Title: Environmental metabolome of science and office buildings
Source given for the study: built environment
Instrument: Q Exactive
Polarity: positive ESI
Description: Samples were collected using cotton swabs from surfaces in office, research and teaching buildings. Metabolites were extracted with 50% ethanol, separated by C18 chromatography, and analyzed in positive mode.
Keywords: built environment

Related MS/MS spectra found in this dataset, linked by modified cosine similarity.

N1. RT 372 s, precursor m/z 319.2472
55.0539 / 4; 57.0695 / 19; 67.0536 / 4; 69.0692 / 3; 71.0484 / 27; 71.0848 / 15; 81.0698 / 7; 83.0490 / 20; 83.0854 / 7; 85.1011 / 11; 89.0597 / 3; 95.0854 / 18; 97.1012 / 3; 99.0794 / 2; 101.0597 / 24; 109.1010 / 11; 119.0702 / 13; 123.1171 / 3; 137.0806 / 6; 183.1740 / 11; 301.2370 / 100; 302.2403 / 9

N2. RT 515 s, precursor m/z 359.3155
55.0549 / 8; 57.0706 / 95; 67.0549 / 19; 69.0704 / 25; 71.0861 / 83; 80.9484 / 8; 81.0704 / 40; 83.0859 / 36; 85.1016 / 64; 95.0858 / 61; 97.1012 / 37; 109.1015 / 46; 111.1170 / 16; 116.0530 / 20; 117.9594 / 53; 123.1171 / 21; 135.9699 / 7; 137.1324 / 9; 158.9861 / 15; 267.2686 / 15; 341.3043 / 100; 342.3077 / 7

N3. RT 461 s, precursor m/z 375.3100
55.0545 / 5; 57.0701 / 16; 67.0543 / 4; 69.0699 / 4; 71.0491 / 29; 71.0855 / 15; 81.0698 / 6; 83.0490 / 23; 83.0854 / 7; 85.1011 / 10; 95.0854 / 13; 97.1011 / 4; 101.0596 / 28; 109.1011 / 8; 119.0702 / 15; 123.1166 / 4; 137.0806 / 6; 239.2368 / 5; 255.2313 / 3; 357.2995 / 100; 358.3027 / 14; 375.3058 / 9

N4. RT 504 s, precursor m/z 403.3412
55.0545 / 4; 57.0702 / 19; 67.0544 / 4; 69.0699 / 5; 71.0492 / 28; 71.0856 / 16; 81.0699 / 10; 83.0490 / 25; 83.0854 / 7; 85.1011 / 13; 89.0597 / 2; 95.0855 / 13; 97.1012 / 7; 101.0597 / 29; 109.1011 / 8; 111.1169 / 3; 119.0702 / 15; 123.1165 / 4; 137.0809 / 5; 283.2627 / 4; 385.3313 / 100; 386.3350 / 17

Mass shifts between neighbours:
N3 vs N2: delta m/z 15.9945, +O
N4 vs N3: delta m/z 28.0312, +C2H4
N3 vs N1: delta m/z 56.0628, +C4H8

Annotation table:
N2: Tentative: MG 18:0 (C21H42O4, [M+H]+). Belongs to monoacylglycerol.
N3: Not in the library, but it fragments like MG 18:0 offset by +15.9949 = +O. Ion C21H43O5+, neutral C21H42O5. Treat the relationship as a lead only.
N4: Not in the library, but it fragments like MG 18:0 offset by +44.0262 = +C2H4O. Ion C23H47O5+, neutral C23H46O5. Treat the relationship as a lead only.
N1: Likely formula C17H34O5 ([M+H]+, ion C17H35O5+). Likely class: Fatty Acyls. Estimated probability 0.99.
